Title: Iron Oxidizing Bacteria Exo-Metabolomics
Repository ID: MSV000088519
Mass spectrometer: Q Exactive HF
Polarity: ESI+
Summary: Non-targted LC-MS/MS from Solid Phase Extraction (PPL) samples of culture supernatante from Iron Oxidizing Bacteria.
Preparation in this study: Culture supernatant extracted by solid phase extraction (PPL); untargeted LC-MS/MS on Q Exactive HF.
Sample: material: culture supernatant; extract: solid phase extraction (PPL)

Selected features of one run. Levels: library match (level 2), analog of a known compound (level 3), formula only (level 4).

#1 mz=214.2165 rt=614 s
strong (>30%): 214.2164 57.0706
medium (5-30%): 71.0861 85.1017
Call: The ion is C13H28NO+.
Peaks:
57.0706 C4H9+ (C9H19NO lost)
71.0861 C5H11+ (C8H17NO lost)
85.1017 C6H13+ (C7H15NO lost)
214.2164 C13H28NO+ precursor

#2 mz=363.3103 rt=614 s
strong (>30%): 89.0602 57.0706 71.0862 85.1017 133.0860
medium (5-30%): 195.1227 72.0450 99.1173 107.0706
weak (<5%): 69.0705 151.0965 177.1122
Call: C20H42O5, seen as [M+H]+. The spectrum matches 3,6,9,12-Tetraoxatetracosan-1-ol, O(CCCCCCCCCCCC)CCOCCOCCOCCO (MSI level 2). Branching and double-bond position are not determined by this spectrum.
Peaks:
57.0706 C4H9+
69.0705 C5H9+
71.0862 C5H11+
85.1017 C6H13+
99.1173 C7H15+
107.0706 C4H11O3+
151.0965 C6H15O4+
195.1227 C8H19O5+ (C12H24 lost)

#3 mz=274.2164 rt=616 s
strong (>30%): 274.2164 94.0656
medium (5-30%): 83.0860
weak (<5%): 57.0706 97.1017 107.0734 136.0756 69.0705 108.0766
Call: The ion is C18H28NO+.
Peaks:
57.0706 C4H9+
69.0705 C5H9+
83.0860 C6H11+ (C12H17NO lost)
94.0656 C6H8N+ (C12H20O lost)
97.1017 C7H13+ (C11H15NO lost)
136.0756 C8H10NO+ (C10H18 lost)
274.2164 C18H28NO+ precursor

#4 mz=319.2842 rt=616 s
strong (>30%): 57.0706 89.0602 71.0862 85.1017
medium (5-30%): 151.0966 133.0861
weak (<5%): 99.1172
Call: Putatively Triethylene Glycol Monododecyl Ether (C18H38O4, [M+H]+): CCCCCCCCCCCCOCCOCCOCCO Branching and double-bond position are not determined by this spectrum.
Peaks:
57.0706 C4H9+
71.0862 C5H11+
85.1017 C6H13+
151.0966 C6H15O4+ (C12H24 lost)

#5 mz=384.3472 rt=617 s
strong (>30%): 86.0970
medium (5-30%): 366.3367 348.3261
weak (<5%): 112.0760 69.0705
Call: C23H46NO3+; most likely C23H45NO3 as [M+H]+. No structure assigned.
Peaks:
69.0705 C5H9+
86.0970 C5H12N+
112.0760 C6H10NO+

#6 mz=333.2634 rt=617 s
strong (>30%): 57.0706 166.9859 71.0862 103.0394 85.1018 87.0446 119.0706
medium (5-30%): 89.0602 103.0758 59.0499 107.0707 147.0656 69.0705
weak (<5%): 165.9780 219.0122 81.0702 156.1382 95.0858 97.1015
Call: C18H37O5+; most likely C18H36O5 as [M+H]+. No structure assigned.
Peaks:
57.0706 C4H9+
59.0499 C3H7O+
69.0705 C5H9+
71.0862 C5H11+
81.0702 C6H9+
85.1018 C6H13+
87.0446 C4H7O2+
95.0858 C7H11+
97.1015 C7H13+
103.0394 C4H7O3+
103.0758 C5H11O2+
107.0707 C4H11O3+
119.0706 C5H11O3+
147.0656 C6H11O4+ (C12H26O lost)
Structure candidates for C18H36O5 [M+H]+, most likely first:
18% 2-[2-(2-dodecoxyethoxy)ethoxy]acetic acid, CCCCCCCCCCCCOCCOCCOCC(=O)O
3% CCCCCCCCCCCCOC(=O)COCCOCCO (in silico)
79% not listed

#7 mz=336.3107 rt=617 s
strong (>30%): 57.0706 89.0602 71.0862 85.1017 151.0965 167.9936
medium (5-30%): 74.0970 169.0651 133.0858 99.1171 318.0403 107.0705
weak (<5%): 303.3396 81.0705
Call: The ion is C18H42NO4+. Likely class: Organooxygen compounds.
Peaks:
57.0706 C4H9+
71.0862 C5H11+
81.0705 C6H9+
85.1017 C6H13+
99.1171 C7H15+
107.0705 C4H11O3+
151.0965 C6H15O4+ (C12H27N lost)

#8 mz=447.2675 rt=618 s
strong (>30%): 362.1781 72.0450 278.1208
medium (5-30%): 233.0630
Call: No confident match or formula.

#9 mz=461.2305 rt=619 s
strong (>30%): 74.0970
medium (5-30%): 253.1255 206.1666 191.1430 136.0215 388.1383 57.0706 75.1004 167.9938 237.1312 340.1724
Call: No confident match or formula.

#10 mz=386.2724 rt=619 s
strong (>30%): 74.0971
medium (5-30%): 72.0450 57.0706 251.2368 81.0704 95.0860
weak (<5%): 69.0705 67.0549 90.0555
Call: Formula C21H39NO3S ([M+H]+), rings plus double bonds: 3. No structure assigned.
Peaks:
57.0706 C4H9+
67.0549 C5H7+
69.0705 C5H9+
72.0450 C3H6NO+
74.0971 C4H12N+
81.0704 C6H9+
90.0555 C3H8NO2+
95.0860 C7H11+
251.2368 C17H31O+ (C4H9NO2S lost)

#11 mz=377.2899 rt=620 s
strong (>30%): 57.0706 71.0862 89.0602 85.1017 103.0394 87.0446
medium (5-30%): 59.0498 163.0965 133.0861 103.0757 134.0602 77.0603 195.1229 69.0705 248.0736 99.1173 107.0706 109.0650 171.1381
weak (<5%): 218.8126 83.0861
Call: C20H41O6+; most likely C20H40O6 as [M+H]+. No structure assigned.
Peaks:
57.0706 C4H9+
59.0498 C3H7O+
69.0705 C5H9+
71.0862 C5H11+
77.0603 C3H9O2+
83.0861 C6H11+
85.1017 C6H13+
87.0446 C4H7O2+
89.0602 C4H9O2+
99.1173 C7H15+
103.0394 C4H7O3+
103.0757 C5H11O2+
107.0706 C4H11O3+
109.0650 C7H9O+
133.0861 C6H13O3+
163.0965 C7H15O4+
171.1381 C10H19O2+
195.1229 C8H19O5+ (C12H22O lost)
Structure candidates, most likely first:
28% 2-[2-[2-(2-dodecoxyethoxy)ethoxy]ethoxy]acetic acid, CCCCCCCCCCCCOCCOCCOCCOCC(=O)O as [M+H]+
7% CCCCCCCCCCCCOC(=O)COCCOCCOCCO as [M+H]+ (in silico)
3% CCCCCCCCOCCOCCOCCOCCOCCOCCO as [M+H-H2O]+
62% not listed

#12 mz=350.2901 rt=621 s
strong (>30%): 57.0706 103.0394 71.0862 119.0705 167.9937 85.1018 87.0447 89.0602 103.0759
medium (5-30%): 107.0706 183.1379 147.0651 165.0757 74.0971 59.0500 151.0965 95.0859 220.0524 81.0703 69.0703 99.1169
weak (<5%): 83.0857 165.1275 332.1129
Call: C18H40NO5+; most likely C18H36O5 as [M+NH4]+. No structure assigned.
Peaks:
57.0706 C4H9+
59.0500 C3H7O+
69.0703 C5H9+
71.0862 C5H11+
81.0703 C6H9+
83.0857 C6H11+
85.1018 C6H13+
87.0447 C4H7O2+
95.0859 C7H11+
99.1169 C7H15+
103.0394 C4H7O3+
103.0759 C5H11O2+
107.0706 C4H11O3+
119.0705 C5H11O3+
147.0651 C6H11O4+
151.0965 C6H15O4+ (C12H25NO lost)
165.0757 C6H13O5+ (C12H27N lost)
165.1275 C11H17O+ (C7H23NO4 lost)
183.1379 C11H19O2+ (C7H21NO3 lost)

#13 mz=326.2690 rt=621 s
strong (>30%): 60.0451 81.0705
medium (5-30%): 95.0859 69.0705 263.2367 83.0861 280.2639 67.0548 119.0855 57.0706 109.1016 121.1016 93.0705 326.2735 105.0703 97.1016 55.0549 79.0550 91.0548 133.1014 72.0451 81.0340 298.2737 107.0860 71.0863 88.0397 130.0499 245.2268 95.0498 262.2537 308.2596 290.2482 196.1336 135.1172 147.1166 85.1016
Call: The ion is C19H36NO3+.
Peaks:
55.0549 C4H7+
57.0706 C4H9+
60.0451 C2H6NO+
67.0548 C5H7+
69.0705 C5H9+
71.0863 C5H11+
72.0451 C3H6NO+
79.0550 C6H7+
81.0340 C5H5O+
81.0705 C6H9+
83.0861 C6H11+
85.1016 C6H13+
88.0397 C3H6NO2+
91.0548 C7H7+
93.0705 C7H9+
95.0498 C6H7O+
95.0859 C7H11+
97.1016 C7H13+
105.0703 C8H9+
107.0860 C8H11+
109.1016 C8H13+
119.0855 C9H11+
121.1016 C9H13+
130.0499 C5H8NO3+ (C14H28 lost)
133.1014 C10H13+ (C9H23NO3 lost)
135.1172 C10H15+ (C9H21NO3 lost)
147.1166 C11H15+ (C8H21NO3 lost)
196.1336 C11H18NO2+ (C8H18O lost)
245.2268 C18H29+ (CH7NO3 lost)
262.2537 C18H32N+ (CH2O2 + H2O lost)
280.2639 C18H34NO+ (CH2O2 lost)
290.2482 C19H32NO+ (2 H2O lost)
308.2596 C19H34NO2+ (H2O lost)
326.2735 C19H36NO3+ precursor

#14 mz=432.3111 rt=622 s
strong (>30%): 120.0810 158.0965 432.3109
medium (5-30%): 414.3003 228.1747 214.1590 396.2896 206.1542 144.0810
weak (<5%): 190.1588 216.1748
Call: The ion is C26H42NO4+.
Peaks:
120.0810 C8H10N+
144.0810 C10H10N+
158.0965 C11H12N+
190.1588 C13H20N+
206.1542 C13H20NO+
214.1590 C15H20N+
216.1748 C15H22N+
228.1747 C16H22N+
432.3109 C26H42NO4+ precursor

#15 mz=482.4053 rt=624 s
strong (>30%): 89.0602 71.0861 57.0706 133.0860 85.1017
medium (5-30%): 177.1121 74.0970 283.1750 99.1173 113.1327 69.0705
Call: C25H56NO7+; most likely C25H52O7 as [M+NH4]+. No structure assigned. Likely class: Organooxygen compounds.
Peaks:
57.0706 C4H9+
69.0705 C5H9+
71.0861 C5H11+
85.1017 C6H13+
99.1173 C7H15+
113.1327 C8H17+
Structure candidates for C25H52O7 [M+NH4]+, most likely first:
30% CCCCCCCCCCCCCOCCOCCOCCOCCOCCOCCO
10% CC(C)CCCCCCCCCCOCCOCCOCCOCCOCCOCCO
60% not listed

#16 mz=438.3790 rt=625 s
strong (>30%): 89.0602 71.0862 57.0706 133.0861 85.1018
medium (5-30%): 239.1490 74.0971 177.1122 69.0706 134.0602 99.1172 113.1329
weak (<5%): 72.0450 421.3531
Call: C23H52NO6+; most likely C23H48O6 as [M+NH4]+. No structure assigned.
Peaks:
57.0706 C4H9+
69.0706 C5H9+
71.0862 C5H11+
85.1018 C6H13+
99.1172 C7H15+
113.1329 C8H17+
239.1490 C10H23O6+ (C13H29N lost)
421.3531 C23H49O6+ (NH3 lost)
Structure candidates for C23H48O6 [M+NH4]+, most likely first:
30% 2-[2-[2-[2-(2-tridecoxyethoxy)ethoxy]ethoxy]ethoxy]ethanol, CCCCCCCCCCCCCOCCOCCOCCOCCOCCO
70% not listed

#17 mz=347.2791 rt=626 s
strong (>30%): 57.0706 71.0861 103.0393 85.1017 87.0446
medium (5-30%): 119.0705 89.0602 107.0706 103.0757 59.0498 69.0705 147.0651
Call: C19H39O5+; most likely C19H38O5 as [M+H]+. No structure assigned.
Peaks:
57.0706 C4H9+
59.0498 C3H7O+
69.0705 C5H9+
71.0861 C5H11+
85.1017 C6H13+
87.0446 C4H7O2+
103.0393 C4H7O3+
103.0757 C5H11O2+
107.0706 C4H11O3+
119.0705 C5H11O3+
147.0651 C6H11O4+
Structure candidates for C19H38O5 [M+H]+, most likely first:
48% 2-[2-(2-tridecoxyethoxy)ethoxy]acetic acid, CCCCCCCCCCCCCOCCOCCOCC(=O)O
52% not listed

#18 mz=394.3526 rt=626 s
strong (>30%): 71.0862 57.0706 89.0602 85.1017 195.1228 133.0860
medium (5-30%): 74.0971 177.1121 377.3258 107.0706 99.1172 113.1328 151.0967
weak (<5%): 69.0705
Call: C21H48NO5+; most likely C21H44O5 as [M+NH4]+. No structure assigned. Likely class: Organooxygen compounds.
Peaks:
57.0706 C4H9+
69.0705 C5H9+
71.0862 C5H11+
85.1017 C6H13+
99.1172 C7H15+
107.0706 C4H11O3+
113.1328 C8H17+
151.0967 C6H15O4+
195.1228 C8H19O5+ (C13H29N lost)
Structure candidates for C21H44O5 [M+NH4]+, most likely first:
30% 2-[2-[2-(2-tridecoxyethoxy)ethoxy]ethoxy]ethanol, CCCCCCCCCCCCCOCCOCCOCCOCCO
5% 2-[2-[2-[2-(11-methyldodecoxy)ethoxy]ethoxy]ethoxy]ethanol, CC(C)CCCCCCCCCCOCCOCCOCCOCCO
65% not listed
